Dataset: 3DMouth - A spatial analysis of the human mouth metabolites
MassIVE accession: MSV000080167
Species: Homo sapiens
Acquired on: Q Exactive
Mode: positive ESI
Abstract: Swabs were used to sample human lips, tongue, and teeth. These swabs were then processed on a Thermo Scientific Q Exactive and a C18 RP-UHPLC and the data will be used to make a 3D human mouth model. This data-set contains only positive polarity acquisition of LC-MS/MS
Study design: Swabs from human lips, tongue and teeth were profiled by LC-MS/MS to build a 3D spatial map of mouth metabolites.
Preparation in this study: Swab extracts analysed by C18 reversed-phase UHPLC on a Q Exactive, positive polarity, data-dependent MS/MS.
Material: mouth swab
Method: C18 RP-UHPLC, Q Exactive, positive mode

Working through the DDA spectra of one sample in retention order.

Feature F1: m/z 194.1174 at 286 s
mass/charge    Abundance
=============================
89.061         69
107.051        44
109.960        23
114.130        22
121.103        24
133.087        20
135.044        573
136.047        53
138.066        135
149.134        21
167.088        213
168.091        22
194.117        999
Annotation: The ion is C11H16NO2+. (p = 0.99)

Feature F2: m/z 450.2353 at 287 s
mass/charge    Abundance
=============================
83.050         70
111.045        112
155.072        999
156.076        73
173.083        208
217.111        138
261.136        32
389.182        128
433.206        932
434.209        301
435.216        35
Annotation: Main product ions: 433.206 C20H33O10+, 389.182 C18H29O9+, 155.072 C8H11O3+, 111.045 C6H7O2+. The ion is C20H36NO10+. Class: Carboxylic acids and derivatives. (p = 0.99)

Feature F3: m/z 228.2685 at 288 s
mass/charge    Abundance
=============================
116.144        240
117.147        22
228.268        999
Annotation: The ion is C15H34N+. Class: Organonitrogen compounds. (p = 1.00)

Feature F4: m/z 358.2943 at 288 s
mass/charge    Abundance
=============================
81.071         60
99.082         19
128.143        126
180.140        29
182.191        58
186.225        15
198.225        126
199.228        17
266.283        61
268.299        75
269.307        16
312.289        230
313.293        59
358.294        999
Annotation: The ion is C20H40NO4+. Class: Carboxylic acids and derivatives. (p = 0.94)

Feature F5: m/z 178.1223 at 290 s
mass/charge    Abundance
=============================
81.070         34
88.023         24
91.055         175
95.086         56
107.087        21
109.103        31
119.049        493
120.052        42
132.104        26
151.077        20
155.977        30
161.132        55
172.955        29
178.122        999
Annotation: The ion is C11H16NO+. (p = 1.00)

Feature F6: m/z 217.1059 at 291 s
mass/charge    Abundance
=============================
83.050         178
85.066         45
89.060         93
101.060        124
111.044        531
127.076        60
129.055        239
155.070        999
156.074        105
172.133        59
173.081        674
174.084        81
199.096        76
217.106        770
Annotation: Fragment formulas: 173.081 C8H13O4+, 155.070 C8H11O3+, 129.055 C6H9O3+, 111.044 C6H7O2+, 101.060 C5H9O2+, 83.050 C5H7O+. The ion is C10H17O5+. (p = 0.99)

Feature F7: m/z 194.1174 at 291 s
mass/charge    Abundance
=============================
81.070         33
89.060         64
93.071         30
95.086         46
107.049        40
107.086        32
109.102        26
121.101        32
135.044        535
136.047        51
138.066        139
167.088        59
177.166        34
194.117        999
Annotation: The ion is C11H16NO2+. (p = 0.99)

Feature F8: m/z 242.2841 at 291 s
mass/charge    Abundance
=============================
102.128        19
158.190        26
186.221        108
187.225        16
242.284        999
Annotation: The ion is C16H36N+. Class: Organonitrogen compounds. (p = 1.00)

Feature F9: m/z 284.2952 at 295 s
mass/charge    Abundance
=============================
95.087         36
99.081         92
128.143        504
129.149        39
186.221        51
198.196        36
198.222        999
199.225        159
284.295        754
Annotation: Main product ions: 198.222 C13H28N+, 186.221 C12H28N+, 128.143 C8H18N+, 99.081 C6H11O+. Likely formula C18H37NO ([M+H]+, ion C18H38NO+). (p = 0.88)

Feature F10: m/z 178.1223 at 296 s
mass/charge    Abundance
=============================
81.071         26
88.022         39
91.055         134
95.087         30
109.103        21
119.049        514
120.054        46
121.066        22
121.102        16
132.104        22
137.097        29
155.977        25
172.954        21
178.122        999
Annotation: The ion is C11H16NO+. (p = 1.00)

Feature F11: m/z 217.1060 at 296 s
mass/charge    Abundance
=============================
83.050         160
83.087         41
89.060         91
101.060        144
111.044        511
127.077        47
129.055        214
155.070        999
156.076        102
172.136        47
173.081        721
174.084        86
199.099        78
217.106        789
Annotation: The ion is C10H17O5+. (p = 0.99)

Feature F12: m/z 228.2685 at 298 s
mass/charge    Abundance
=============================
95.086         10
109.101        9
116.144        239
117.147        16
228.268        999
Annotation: The ion is C15H34N+. Class: Organonitrogen compounds. (p = 0.98)
